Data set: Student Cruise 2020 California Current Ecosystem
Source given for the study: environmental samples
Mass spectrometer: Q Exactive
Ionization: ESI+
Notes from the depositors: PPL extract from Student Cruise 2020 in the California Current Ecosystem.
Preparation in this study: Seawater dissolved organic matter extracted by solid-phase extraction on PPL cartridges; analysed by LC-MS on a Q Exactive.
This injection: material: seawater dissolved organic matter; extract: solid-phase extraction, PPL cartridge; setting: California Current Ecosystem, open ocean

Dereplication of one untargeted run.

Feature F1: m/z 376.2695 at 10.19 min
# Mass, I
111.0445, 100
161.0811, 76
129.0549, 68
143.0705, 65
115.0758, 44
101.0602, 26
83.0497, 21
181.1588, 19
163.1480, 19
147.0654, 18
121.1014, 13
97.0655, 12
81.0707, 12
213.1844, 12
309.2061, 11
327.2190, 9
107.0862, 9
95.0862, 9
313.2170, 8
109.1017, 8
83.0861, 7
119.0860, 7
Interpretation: Ion C19H38NO6+, likely [M+NH4]+ of C19H34O6; structure open. Estimated probability 0.99.
Peak formulas, by exact mass: 81.0707 C6H9+; 83.0497 C5H7O+; 83.0861 C6H11+; 95.0862 C7H11+; 97.0655 C6H9O+; 101.0602 C5H9O2+; 107.0862 C8H11+; 109.1017 C8H13+; 111.0445 C6H7O2+; 115.0758 C6H11O2+; 119.0860 C9H11+; 129.0549 C6H9O3+; 143.0705 C7H11O3+; 147.0654 C6H11O4+; 161.0811 C7H13O4+; 163.1480 C12H19+; 181.1588 C12H21O+; 309.2061 C18H29O4+ loss of CH9NO2

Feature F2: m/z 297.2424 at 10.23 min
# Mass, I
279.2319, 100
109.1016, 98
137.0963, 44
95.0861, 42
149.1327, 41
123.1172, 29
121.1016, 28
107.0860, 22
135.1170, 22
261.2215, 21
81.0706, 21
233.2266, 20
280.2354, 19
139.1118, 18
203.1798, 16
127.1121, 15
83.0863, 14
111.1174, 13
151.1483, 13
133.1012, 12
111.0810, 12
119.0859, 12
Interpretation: The ion is C18H33O3+. Estimated probability 1.00.
Peak formulas, by exact mass: 81.0706 C6H9+; 83.0863 C6H11+; 95.0861 C7H11+; 107.0860 C8H11+; 109.1016 C8H13+; 111.0810 C7H11O+; 111.1174 C8H15+; 119.0859 C9H11+; 123.1172 C9H15+; 127.1121 C8H15O+; 135.1170 C10H15+; 137.0963 C9H13O+; 139.1118 C9H15O+; 149.1327 C11H17+; 151.1483 C11H19+; 203.1798 C15H23+ loss of C3H10O3; 233.2266 C17H29+ loss of CH2O2 + H2O; 261.2215 C18H29O+ loss of 2 H2O; 279.2319 C18H31O2+ loss of H2O

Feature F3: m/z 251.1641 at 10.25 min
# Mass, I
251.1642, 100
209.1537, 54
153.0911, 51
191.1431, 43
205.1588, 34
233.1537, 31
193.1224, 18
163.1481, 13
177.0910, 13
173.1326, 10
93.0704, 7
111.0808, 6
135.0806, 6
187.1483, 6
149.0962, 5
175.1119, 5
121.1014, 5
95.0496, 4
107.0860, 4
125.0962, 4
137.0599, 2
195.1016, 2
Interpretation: Ion C15H23O3+, likely [M+H]+ of C15H22O3; structure open. Estimated probability 0.97.
Peak formulas, by exact mass: 93.0704 C7H9+; 95.0496 C6H7O+; 107.0860 C8H11+; 111.0808 C7H11O+; 125.0962 C8H13O+; 135.0806 C9H11O+; 137.0599 C8H9O2+; 149.0962 C10H13O+; 153.0911 C9H13O2+ loss of C6H10O; 163.1481 C12H19+ loss of C3H4O3; 173.1326 C13H17+ loss of C2H6O3; 175.1119 C12H15O+ loss of C3H8O2; 177.0910 C11H13O2+ loss of C4H10O; 187.1483 C14H19+ loss of CH2O2 + H2O; 191.1431 C13H19O+ loss of C2H4O2; 193.1224 C12H17O2+ loss of C3H6O; 195.1016 C11H15O3+ loss of C4H8; 205.1588 C14H21O+ loss of CH2O2; 209.1537 C13H21O2+ loss of C2H2O; 233.1537 C15H21O2+ loss of H2O; 251.1642 precursor

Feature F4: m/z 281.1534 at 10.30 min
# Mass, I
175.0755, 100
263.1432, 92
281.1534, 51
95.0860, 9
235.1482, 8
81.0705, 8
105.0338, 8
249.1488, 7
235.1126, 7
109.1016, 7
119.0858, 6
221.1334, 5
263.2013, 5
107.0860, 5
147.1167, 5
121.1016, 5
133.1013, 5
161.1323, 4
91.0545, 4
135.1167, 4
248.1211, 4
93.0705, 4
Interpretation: Ion C19H21O2+, likely [M+H]+ of C19H20O2; structure open. Estimated probability 0.85.
Peak formulas, by exact mass: 81.0705 C6H9+; 95.0860 C7H11+; 105.0338 C7H5O+; 107.0860 C8H11+; 109.1016 C8H13+; 119.0858 C9H11+; 147.1167 C11H15+; 161.1323 C12H17+; 175.0755 C11H11O2+; 221.1334 C17H17+ loss of C2H4O2; 235.1126 C17H15O+ loss of C2H6O; 235.1482 C18H19+ loss of CH2O2; 263.1432 C19H19O+ loss of H2O; 281.1534 precursor

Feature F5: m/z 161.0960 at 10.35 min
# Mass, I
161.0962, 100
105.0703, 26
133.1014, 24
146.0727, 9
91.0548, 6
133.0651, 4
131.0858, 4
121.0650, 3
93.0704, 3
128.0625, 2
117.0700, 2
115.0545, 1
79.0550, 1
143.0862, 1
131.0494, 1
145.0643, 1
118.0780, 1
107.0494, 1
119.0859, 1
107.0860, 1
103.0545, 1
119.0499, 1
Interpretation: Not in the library, but it fragments like 4-Phenyl-3-buten-2-one (CC(=O)C=Cc1ccccc1) offset by +14.0157 = +CH2. That gives C11H12O ([M+H]+). Reads as one more CH2 (methylated form or homolog). The link is tentative.
Peak formulas, by exact mass: 79.0550 C6H7+ loss of C5H6O; 91.0548 C7H7+ loss of C4H6O; 93.0704 C7H9+ loss of C4H4O; 103.0545 C8H7+ loss of C3H6O; 105.0703 C8H9+ loss of C3H4O; 107.0494 C7H7O+ loss of C4H6; 107.0860 C8H11+ loss of C3H2O; 115.0545 C9H7+ loss of C2H6O; 117.0700 C9H9+ loss of C2H4O; 119.0859 C9H11+ loss of C2H2O; 121.0650 C8H9O+ loss of C3H4; 131.0494 C9H7O+ loss of C2H6; 131.0858 C10H11+ loss of CH2O; 143.0862 C11H11+ loss of H2O; 145.0643 C10H9O+ loss of CH4; 146.0727 C10H10O+•; 161.0962 precursor

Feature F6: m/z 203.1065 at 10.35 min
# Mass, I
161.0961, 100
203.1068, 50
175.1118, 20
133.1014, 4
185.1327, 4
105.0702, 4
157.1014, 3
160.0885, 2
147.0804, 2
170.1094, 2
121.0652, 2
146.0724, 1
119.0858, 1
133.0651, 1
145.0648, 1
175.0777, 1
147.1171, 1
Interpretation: The ion is C13H15O2+. Estimated probability 1.00.
Peak formulas, by exact mass: 161.0961 C11H13O+ loss of C2H2O; 175.1118 C12H15O+ loss of CO; 203.1068 precursor

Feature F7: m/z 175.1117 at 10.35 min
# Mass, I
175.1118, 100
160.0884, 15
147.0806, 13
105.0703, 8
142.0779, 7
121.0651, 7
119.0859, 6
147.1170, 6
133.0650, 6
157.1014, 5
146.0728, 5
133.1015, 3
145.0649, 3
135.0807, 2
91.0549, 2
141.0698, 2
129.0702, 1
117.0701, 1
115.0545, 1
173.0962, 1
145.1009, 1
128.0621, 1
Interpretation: The ion is C12H15O+. Estimated probability 1.00.
Peak formulas, by exact mass: 91.0549 C7H7+ loss of C5H8O; 105.0703 C8H9+ loss of C4H6O; 115.0545 C9H7+ loss of C3H8O; 117.0701 C9H9+ loss of C3H6O; 119.0859 C9H11+ loss of C3H4O; 121.0651 C8H9O+ loss of C4H6; 129.0702 C10H9+ loss of C2H6O; 133.0650 C9H9O+ loss of C3H6; 135.0807 C9H11O+ loss of C3H4; 141.0698 C11H9+ loss of CH6O; 142.0779 C11H10+•; 145.0649 C10H9O+ loss of C2H6; 146.0728 C10H10O+•; 147.0806 C10H11O+ loss of C2H4; 147.1170 C11H15+ loss of CO; 157.1014 C12H13+ loss of H2O; 160.0884 C11H12O+•; 175.1118 precursor

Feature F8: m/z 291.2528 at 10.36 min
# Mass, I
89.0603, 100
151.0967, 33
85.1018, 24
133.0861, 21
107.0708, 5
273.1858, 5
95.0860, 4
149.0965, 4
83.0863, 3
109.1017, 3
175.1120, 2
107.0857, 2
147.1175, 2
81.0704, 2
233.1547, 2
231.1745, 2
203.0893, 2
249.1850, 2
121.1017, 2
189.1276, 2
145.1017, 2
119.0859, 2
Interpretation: Ion C16H35O4+, likely [M+H]+ of C16H34O4; structure open. Class: Organooxygen compounds. Estimated probability 0.96.
Structure candidates for C16H34O4 [M+H]+, most likely first: 2-[2-(2-decoxyethoxy)ethoxy]ethanol, CCCCCCCCCCOCCOCCOCCO 30%; 2-[2-[2-(8-methylnonoxy)ethoxy]ethoxy]ethanol, CC(C)CCCCCCCOCCOCCOCCO 16%; 2-[2-[2-(7-methylnonoxy)ethoxy]ethoxy]ethanol, CCC(C)CCCCCCOCCOCCOCCO 6%; 2-[2-[2-(3-methylnonoxy)ethoxy]ethoxy]ethanol, CCCCCCC(C)CCOCCOCCOCCO 6%; something else 42%
Peak formulas, by exact mass: 85.1018 C6H13+; 95.0860 C7H11+; 107.0708 C4H11O3+; 151.0967 C6H15O4+

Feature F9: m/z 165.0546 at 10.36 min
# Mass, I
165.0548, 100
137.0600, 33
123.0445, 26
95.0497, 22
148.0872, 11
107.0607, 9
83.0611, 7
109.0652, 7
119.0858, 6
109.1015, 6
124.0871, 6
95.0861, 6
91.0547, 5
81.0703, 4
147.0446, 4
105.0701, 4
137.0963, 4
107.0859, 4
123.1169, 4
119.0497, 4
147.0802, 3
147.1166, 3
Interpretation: The ion is C9H9O3+. Estimated probability 1.00.
Peak formulas, by exact mass: 81.0703 C6H9+ loss of C3O3; 91.0547 C7H7+ loss of C2H2O3; 95.0497 C6H7O+ loss of C3H2O2; 109.0652 C7H9O+ loss of C2O2; 119.0497 C8H7O+ loss of CH2O2; 123.0445 C7H7O2+ loss of C2H2O; 137.0600 C8H9O2+ loss of CO; 147.0446 C9H7O2+ loss of H2O; 165.0548 precursor

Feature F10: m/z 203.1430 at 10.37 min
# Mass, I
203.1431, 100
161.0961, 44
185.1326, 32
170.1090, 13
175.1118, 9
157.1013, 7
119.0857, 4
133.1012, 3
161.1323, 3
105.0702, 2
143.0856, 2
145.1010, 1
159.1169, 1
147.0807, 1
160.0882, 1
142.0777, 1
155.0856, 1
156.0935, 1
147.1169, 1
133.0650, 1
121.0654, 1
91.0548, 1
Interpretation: The ion is C14H19O+. Estimated probability 1.00.
Peak formulas, by exact mass: 105.0702 C8H9+ loss of C6H10O; 119.0857 C9H11+ loss of C5H8O; 157.1013 C12H13+ loss of C2H6O; 161.0961 C11H13O+ loss of C3H6; 161.1323 C12H17+ loss of C2H2O; 170.1090 C13H14+•; 175.1118 C12H15O+ loss of C2H4; 185.1326 C14H17+ loss of H2O; 203.1431 precursor

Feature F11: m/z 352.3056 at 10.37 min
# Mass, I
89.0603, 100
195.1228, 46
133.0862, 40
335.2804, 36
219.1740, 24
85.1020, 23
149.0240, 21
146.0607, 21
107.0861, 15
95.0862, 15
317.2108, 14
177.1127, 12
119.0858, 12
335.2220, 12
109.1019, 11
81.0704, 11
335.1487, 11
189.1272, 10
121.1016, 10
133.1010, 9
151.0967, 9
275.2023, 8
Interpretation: Ion C18H42NO5+, likely [M+NH4]+ of C18H38O5; structure open. Estimated probability 0.95.
Structure candidates for C18H38O5 [M+NH4]+, most likely first: 2-[2-[2-(2-decoxyethoxy)ethoxy]ethoxy]ethanol, CCCCCCCCCCOCCOCCOCCOCCO 19%; something else 81%
Peak formulas, by exact mass: 81.0704 C6H9+; 85.1020 C6H13+; 95.0862 C7H11+; 107.0861 C8H11+; 109.1019 C8H13+; 119.0858 C9H11+; 151.0967 C6H15O4+; 195.1228 C8H19O5+; 335.2804 C18H39O5+ loss of NH3

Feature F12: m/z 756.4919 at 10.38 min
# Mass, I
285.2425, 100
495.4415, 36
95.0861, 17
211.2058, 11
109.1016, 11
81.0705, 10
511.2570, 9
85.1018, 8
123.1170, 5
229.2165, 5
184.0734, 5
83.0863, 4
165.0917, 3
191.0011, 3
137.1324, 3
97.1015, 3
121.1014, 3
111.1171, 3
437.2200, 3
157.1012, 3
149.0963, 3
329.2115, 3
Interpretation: SQDG 14:0_14:0, C37H70O12S, [M+NH4]+; sulfoquinovosyldiacylglycerol by its class-specific fragments.
Peak formulas, by exact mass: 81.0705 C6H9+; 85.1018 C6H13+; 95.0861 C7H11+; 109.1016 C8H13+; 123.1170 C9H15+; 211.2058 C14H27O+; 229.2165 C14H29O2+; 285.2425 C17H33O3+; 495.4415 C31H59O4+

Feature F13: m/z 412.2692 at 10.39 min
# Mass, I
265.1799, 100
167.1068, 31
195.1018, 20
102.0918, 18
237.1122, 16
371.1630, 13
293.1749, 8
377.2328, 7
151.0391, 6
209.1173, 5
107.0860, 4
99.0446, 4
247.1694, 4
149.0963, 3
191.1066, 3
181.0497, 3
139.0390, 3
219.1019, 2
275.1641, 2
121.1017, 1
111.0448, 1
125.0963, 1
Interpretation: Ion C22H38NO6+, likely [M+NH4]+ of C22H34O6; structure open. Estimated probability 0.94.
Peak formulas, by exact mass: 99.0446 C5H7O2+; 107.0860 C8H11+; 151.0391 C8H7O3+; 167.1068 C10H15O2+; 195.1018 C11H15O3+; 209.1173 C12H17O3+; 237.1122 C13H17O4+; 265.1799 C16H25O3+; 293.1749 C17H25O4+; 377.2328 C22H33O5+ loss of H2O + NH3

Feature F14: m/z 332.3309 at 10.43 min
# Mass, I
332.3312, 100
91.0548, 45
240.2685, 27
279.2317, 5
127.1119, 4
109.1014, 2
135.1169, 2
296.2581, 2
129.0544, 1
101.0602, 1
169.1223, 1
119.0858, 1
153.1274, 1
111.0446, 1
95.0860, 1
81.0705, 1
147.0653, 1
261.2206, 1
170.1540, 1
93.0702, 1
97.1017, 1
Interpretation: Benzyl-dimethyl-tetradecylammonium, CCCCCCCCCCCCCC[N+](C)(C)Cc1ccccc1 or a close isomer (C23H42N, [M]+). Estimated probability 0.93.
Structure candidates for C23H42N [M]+, most likely first: Benzyl-dimethyl-tetradecylammonium, CCCCCCCCCCCCCC[N+](C)(C)Cc1ccccc1 93%; something else 7%
Peak formulas, by exact mass: 91.0548 C7H7+; 109.1014 C8H13+; 135.1169 C10H15+; 240.2685 C16H34N+ loss of C7H8; 332.3312 precursor

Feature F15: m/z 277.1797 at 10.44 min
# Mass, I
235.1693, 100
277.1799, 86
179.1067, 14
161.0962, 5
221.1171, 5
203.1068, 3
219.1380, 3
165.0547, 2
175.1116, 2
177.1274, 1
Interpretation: The ion is C17H25O3+. Estimated probability 0.99.
Peak formulas, by exact mass: 161.0962 C11H13O+; 179.1067 C11H15O2+ loss of C6H10O; 221.1171 C13H17O3+ loss of C4H8; 235.1693 C15H23O2+ loss of C2H2O; 277.1799 precursor

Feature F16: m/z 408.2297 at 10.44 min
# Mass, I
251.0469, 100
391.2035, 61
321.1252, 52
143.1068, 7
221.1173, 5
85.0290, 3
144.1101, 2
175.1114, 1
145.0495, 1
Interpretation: Ion C22H35NO4P+, likely [M+NH4]+ of C22H31O4P; structure open. Estimated probability 0.94.
Peak formulas, by exact mass: 251.0469 C12H12O4P+; 321.1252 C17H22O4P+ loss of C5H13N; 391.2035 C22H32O4P+ loss of NH3

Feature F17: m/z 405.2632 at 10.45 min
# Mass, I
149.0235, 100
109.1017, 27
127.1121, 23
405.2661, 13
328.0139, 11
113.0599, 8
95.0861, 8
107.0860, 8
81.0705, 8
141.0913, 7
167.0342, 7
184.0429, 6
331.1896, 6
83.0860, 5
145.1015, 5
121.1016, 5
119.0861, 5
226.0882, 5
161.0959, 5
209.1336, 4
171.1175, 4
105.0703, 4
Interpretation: Ion C24H37O5+, likely [M+H]+ of C24H36O5; structure open. Estimated probability 0.92.
Structure candidates for C24H36O5 [M+H]+, most likely first: 2-O-octanoyl 1-O-octyl benzene-1,2-dicarboxylate, CCCCCCCCOC(=O)c1ccccc1C(=O)OC(=O)CCCCCCC 7%; CCCCC(CC)COC(=O)c1ccccc1C(=O)OCC(CC)CCC(C)=O (in silico) 5%; CCCCCCCCOC(=O)c1ccccc1C(=O)OCCCCCCCC=O (in silico) 3%; something else 85%
Peak formulas, by exact mass: 81.0705 C6H9+; 83.0860 C6H11+; 95.0861 C7H11+; 105.0703 C8H9+; 107.0860 C8H11+; 109.1017 C8H13+; 113.0599 C6H9O2+; 119.0861 C9H11+; 127.1121 C8H15O+; 141.0913 C8H13O2+; 149.0235 C8H5O3+; 161.0959 C11H13O+; 167.0342 C8H7O4+; 171.1175 C13H15+; 209.1336 C16H17+; 405.2661 precursor

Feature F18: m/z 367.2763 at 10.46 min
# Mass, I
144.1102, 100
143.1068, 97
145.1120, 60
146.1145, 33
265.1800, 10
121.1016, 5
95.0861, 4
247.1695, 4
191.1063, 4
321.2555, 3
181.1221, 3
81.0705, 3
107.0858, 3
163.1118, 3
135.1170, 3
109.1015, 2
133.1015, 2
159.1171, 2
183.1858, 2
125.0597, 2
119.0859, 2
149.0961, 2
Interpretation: Unknown.

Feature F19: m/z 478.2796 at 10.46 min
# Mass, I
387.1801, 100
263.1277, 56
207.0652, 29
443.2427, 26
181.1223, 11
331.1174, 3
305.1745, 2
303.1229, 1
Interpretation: No annotation.

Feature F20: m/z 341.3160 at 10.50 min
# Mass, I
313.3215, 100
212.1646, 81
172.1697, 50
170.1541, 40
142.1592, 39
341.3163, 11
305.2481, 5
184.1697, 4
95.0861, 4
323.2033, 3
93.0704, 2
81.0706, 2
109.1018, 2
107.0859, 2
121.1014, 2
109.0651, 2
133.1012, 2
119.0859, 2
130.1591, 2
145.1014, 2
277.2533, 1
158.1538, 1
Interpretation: Ion C20H41N2O2+, likely [M+H]+ of C20H40N2O2; structure open. Estimated probability 0.99.
Peak formulas, by exact mass: 142.1592 C9H20N+; 170.1541 C10H20NO+; 172.1697 C10H22NO+; 212.1646 C12H22NO2+; 313.3215 C19H41N2O+ loss of CO; 341.3163 precursor
